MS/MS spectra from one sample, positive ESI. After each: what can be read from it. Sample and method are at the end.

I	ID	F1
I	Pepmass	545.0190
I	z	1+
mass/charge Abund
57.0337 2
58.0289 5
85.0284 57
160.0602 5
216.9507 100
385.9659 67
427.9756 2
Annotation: The ion is C16H21N2O13S3+. Class: Purine nucleosides. (p = 1.00).
Annotated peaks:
  58.0289 = C2H4NO+
  85.0284 = C4H5O2+
  160.0602 = C6H10NO4+
  385.9659 = C10H12NO9S3+ (C6H9NO4 lost)

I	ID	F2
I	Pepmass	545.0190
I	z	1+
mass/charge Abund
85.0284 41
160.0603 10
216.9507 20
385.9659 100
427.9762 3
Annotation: The ion is C16H21N2O13S3+. Class: Purine nucleosides. (p = 1.00).
Annotated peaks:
  85.0284 = C4H5O2+
  160.0603 = C6H10NO4+
  385.9659 = C10H12NO9S3+ (C6H9NO4 lost)

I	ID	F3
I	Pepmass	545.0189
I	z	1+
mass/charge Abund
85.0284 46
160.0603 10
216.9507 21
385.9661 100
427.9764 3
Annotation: The ion is C16H21N2O13S3+. Class: Purine nucleosides. (p = 1.00).
Annotated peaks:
  85.0284 = C4H5O2+
  160.0603 = C6H10NO4+
  385.9661 = C10H12NO9S3+ (C6H9NO4 lost)

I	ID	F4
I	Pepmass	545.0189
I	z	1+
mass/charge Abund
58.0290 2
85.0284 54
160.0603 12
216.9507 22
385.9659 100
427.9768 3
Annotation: The ion is C16H21N2O13S3+. Class: Purine nucleosides. (p = 1.00).
Annotated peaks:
  85.0284 = C4H5O2+
  160.0603 = C6H10NO4+
  385.9659 = C10H12NO9S3+ (C6H9NO4 lost)

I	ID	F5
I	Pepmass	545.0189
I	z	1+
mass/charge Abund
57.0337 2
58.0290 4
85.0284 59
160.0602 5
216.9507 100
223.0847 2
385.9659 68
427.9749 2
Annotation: The ion is C16H21N2O13S3+. Class: Purine nucleosides. (p = 1.00).
Annotated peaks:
  58.0290 = C2H4NO+
  85.0284 = C4H5O2+
  160.0602 = C6H10NO4+
  385.9659 = C10H12NO9S3+ (C6H9NO4 lost)

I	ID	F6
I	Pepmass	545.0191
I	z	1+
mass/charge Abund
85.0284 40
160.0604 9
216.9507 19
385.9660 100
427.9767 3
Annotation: The ion is C16H21N2O13S3+. Class: Purine nucleosides. (p = 1.00).
Annotated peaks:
  85.0284 = C4H5O2+
  160.0604 = C6H10NO4+
  385.9660 = C10H12NO9S3+ (C6H9NO4 lost)

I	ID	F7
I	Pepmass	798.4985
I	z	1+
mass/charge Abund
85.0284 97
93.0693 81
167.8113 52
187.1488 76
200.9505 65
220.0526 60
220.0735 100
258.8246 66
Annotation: The ion is C42H72NO13+. This ion alone may not settle the call. (p = 0.90).
Annotated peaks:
  85.0284 = C4H5O2+
  93.0693 = C7H9+
  187.1488 = C14H19+
  200.9505 = C2HO11+
  220.0526 = C15H8O2+•
  220.0735 = C12H12O4+•

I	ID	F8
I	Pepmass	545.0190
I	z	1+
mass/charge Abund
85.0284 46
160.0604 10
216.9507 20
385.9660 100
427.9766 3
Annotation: The ion is C16H21N2O13S3+. Class: Purine nucleosides. (p = 1.00).
Annotated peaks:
  85.0284 = C4H5O2+
  160.0604 = C6H10NO4+
  385.9660 = C10H12NO9S3+ (C6H9NO4 lost)

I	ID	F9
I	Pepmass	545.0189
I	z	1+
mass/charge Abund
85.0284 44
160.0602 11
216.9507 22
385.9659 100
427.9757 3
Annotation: The ion is C16H21N2O13S3+. (p = 1.00).
Annotated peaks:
  85.0284 = C4H5O2+
  160.0602 = C6H10NO4+
  385.9659 = C10H12NO9S3+ (C6H9NO4 lost)

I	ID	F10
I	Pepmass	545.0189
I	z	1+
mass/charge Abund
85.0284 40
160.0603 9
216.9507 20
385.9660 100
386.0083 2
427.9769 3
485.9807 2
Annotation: The ion is C16H21N2O13S3+. Class: Purine nucleosides. (p = 1.00).
Annotated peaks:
  85.0284 = C4H5O2+
  160.0603 = C6H10NO4+
  385.9660 = C10H12NO9S3+ (C6H9NO4 lost)

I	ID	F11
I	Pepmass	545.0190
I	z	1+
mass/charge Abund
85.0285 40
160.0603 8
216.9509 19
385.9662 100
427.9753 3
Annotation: The ion is C16H21N2O13S3+. Class: Purine nucleosides. (p = 1.00).
Annotated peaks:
  85.0285 = C4H5O2+
  160.0603 = C6H10NO4+
  385.9662 = C10H12NO9S3+ (C6H9NO4 lost)

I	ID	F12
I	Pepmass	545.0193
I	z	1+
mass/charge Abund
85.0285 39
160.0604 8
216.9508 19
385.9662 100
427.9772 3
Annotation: The ion is C16H21N2O13S3+. Class: Purine nucleosides. (p = 1.00).
Annotated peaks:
  85.0285 = C4H5O2+
  160.0604 = C6H10NO4+
  385.9662 = C10H12NO9S3+ (C6H9NO4 lost)

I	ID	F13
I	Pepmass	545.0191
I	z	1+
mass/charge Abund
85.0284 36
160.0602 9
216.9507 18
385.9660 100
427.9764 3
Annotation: The ion is C16H21N2O13S3+. Class: Purine nucleosides. (p = 1.00).
Annotated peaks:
  85.0284 = C4H5O2+
  160.0602 = C6H10NO4+
  385.9660 = C10H12NO9S3+ (C6H9NO4 lost)

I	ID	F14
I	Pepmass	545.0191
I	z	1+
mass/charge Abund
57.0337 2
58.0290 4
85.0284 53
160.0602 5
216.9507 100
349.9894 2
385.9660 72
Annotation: The ion is C16H21N2O13S3+. Class: Purine nucleosides. (p = 1.00).
Annotated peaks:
  58.0290 = C2H4NO+
  85.0284 = C4H5O2+
  160.0602 = C6H10NO4+
  385.9660 = C10H12NO9S3+ (C6H9NO4 lost)

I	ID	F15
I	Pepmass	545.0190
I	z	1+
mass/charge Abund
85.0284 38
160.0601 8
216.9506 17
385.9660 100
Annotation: The ion is C16H21N2O13S3+. Class: Purine nucleosides. (p = 1.00).
Annotated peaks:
  85.0284 = C4H5O2+
  160.0601 = C6H10NO4+
  385.9660 = C10H12NO9S3+ (C6H9NO4 lost)

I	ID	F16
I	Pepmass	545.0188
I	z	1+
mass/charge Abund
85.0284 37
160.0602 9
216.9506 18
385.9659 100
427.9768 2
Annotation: The ion is C16H21N2O13S3+. Class: Purine nucleosides. (p = 1.00).
Annotated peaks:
  85.0284 = C4H5O2+
  160.0602 = C6H10NO4+
  385.9659 = C10H12NO9S3+ (C6H9NO4 lost)

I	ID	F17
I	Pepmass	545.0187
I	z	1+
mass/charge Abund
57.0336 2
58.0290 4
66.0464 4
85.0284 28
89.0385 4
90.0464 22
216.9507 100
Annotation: The ion is C16H21N2O13S3+. Class: Purine nucleosides. (p = 0.92).
Annotated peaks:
  85.0284 = C4H5O2+
  90.0464 = C7H6+•

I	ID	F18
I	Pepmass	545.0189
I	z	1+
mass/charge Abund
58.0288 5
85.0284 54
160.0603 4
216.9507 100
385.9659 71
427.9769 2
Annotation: The ion is C16H21N2O13S3+. (p = 1.00).
Annotated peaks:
  58.0288 = C2H4NO+
  85.0284 = C4H5O2+
  160.0603 = C6H10NO4+
  385.9659 = C10H12NO9S3+ (C6H9NO4 lost)

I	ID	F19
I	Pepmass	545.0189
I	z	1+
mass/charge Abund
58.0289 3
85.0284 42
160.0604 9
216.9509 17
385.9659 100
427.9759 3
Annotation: The ion is C16H21N2O13S3+. Class: Purine nucleosides. (p = 1.00).
Annotated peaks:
  85.0284 = C4H5O2+
  160.0604 = C6H10NO4+
  385.9659 = C10H12NO9S3+ (C6H9NO4 lost)

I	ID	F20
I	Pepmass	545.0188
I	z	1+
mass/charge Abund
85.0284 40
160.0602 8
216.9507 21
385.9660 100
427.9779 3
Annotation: The ion is C16H21N2O13S3+. Class: Purine nucleosides. (p = 1.00).
Annotated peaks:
  85.0284 = C4H5O2+
  160.0602 = C6H10NO4+
  385.9660 = C10H12NO9S3+ (C6H9NO4 lost)

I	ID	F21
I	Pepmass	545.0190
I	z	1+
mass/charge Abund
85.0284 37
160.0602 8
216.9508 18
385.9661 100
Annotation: The ion is C16H21N2O13S3+. Class: Purine nucleosides. (p = 1.00).
Annotated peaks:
  85.0284 = C4H5O2+
  160.0602 = C6H10NO4+
  385.9661 = C10H12NO9S3+ (C6H9NO4 lost)

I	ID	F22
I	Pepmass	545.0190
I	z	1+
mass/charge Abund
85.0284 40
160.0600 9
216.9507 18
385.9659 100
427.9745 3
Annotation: The ion is C16H21N2O13S3+. Class: Purine nucleosides. (p = 1.00).
Annotated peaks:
  85.0284 = C4H5O2+
  160.0600 = C6H10NO4+
  385.9659 = C10H12NO9S3+ (C6H9NO4 lost)

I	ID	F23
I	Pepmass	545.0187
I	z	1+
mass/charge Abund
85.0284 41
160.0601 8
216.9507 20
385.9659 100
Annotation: The ion is C16H21N2O13S3+. (p = 1.00).
Annotated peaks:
  85.0284 = C4H5O2+
  160.0601 = C6H10NO4+
  385.9659 = C10H12NO9S3+ (C6H9NO4 lost)

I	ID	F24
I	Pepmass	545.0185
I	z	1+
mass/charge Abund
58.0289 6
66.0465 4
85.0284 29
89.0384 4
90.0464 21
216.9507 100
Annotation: The ion is C16H21N2O13S3+. Class: Purine nucleosides. (p = 0.92).
Annotated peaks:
  58.0289 = C2H4NO+
  85.0284 = C4H5O2+
  89.0384 = C7H5+
  90.0464 = C7H6+•

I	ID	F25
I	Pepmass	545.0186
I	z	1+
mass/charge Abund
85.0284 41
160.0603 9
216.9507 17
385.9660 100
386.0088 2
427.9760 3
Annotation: The ion is C16H21N2O13S3+. Class: Purine nucleosides. (p = 1.00).
Annotated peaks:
  85.0284 = C4H5O2+
  160.0603 = C6H10NO4+
  385.9660 = C10H12NO9S3+ (C6H9NO4 lost)

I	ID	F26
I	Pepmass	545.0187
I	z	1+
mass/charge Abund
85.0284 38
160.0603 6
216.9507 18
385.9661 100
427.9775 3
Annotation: The ion is C16H21N2O13S3+. (p = 1.00).
Annotated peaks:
  85.0284 = C4H5O2+
  160.0603 = C6H10NO4+
  385.9661 = C10H12NO9S3+ (C6H9NO4 lost)

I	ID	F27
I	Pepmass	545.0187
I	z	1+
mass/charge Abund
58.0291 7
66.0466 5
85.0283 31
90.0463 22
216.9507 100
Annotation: The ion is C16H21N2O13S3+. Class: Purine nucleosides. (p = 0.92).
Annotated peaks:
  58.0291 = C2H4NO+
  85.0283 = C4H5O2+
  90.0463 = C7H6+•

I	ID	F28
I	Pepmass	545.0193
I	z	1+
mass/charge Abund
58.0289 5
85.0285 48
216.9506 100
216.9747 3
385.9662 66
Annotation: The ion is C16H21N2O13S3+. Class: Purine nucleosides. (p = 1.00).
Annotated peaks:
  58.0289 = C2H4NO+
  85.0285 = C4H5O2+
  385.9662 = C10H12NO9S3+ (C6H9NO4 lost)

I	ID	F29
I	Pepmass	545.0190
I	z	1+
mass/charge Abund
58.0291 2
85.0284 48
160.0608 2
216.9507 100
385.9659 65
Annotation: The ion is C16H21N2O13S3+. Class: Purine nucleosides. (p = 1.00).
Annotated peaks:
  85.0284 = C4H5O2+
  385.9659 = C10H12NO9S3+ (C6H9NO4 lost)

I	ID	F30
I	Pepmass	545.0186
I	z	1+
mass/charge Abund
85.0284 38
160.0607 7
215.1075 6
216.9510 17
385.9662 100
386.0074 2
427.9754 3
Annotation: The ion is C16H21N2O13S3+. Class: Purine nucleosides. (p = 1.00).
Annotated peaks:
  85.0284 = C4H5O2+
  160.0607 = C6H10NO4+
  215.1075 = C14H15O2+
  385.9662 = C10H12NO9S3+ (C6H9NO4 lost)

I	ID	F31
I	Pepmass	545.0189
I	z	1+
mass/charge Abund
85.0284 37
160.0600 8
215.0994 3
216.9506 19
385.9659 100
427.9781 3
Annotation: The ion is C16H21N2O13S3+. Class: Purine nucleosides. (p = 1.00).
Annotated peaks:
  85.0284 = C4H5O2+
  160.0600 = C6H10NO4+
  385.9659 = C10H12NO9S3+ (C6H9NO4 lost)

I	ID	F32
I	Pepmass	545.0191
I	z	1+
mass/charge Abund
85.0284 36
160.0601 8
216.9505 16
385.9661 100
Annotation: The ion is C16H21N2O13S3+. Class: Purine nucleosides. (p = 1.00).
Annotated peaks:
  85.0284 = C4H5O2+
  160.0601 = C6H10NO4+
  385.9661 = C10H12NO9S3+ (C6H9NO4 lost)

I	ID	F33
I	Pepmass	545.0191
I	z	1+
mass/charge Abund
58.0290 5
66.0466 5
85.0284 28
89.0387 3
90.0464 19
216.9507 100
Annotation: The ion is C16H21N2O13S3+. Class: Purine nucleosides. (p = 0.92).
Annotated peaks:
  58.0290 = C2H4NO+
  85.0284 = C4H5O2+
  90.0464 = C7H6+•

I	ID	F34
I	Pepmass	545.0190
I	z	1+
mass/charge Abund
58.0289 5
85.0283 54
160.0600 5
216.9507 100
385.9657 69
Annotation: The ion is C16H21N2O13S3+. (p = 1.00).
Annotated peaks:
  58.0289 = C2H4NO+
  85.0283 = C4H5O2+
  160.0600 = C6H10NO4+
  385.9657 = C10H12NO9S3+ (C6H9NO4 lost)

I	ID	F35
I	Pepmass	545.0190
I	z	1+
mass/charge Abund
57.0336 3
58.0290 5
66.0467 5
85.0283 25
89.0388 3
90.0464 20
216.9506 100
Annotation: The ion is C16H21N2O13S3+. Class: Purine nucleosides. (p = 0.92).
Annotated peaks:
  58.0290 = C2H4NO+
  85.0283 = C4H5O2+
  90.0464 = C7H6+•

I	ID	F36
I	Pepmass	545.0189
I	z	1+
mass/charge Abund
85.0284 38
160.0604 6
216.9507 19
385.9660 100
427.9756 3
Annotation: The ion is C16H21N2O13S3+. (p = 1.00).
Annotated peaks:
  85.0284 = C4H5O2+
  160.0604 = C6H10NO4+
  385.9660 = C10H12NO9S3+ (C6H9NO4 lost)

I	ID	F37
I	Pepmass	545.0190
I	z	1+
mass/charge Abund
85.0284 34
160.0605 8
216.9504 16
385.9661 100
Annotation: The ion is C16H21N2O13S3+. Class: Purine nucleosides. (p = 1.00).
Annotated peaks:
  85.0284 = C4H5O2+
  160.0605 = C6H10NO4+
  385.9661 = C10H12NO9S3+ (C6H9NO4 lost)

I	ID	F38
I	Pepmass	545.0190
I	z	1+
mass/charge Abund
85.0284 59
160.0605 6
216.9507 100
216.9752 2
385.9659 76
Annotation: The ion is C16H21N2O13S3+. Class: Purine nucleosides. (p = 1.00).
Annotated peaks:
  85.0284 = C4H5O2+
  160.0605 = C6H10NO4+
  385.9659 = C10H12NO9S3+ (C6H9NO4 lost)
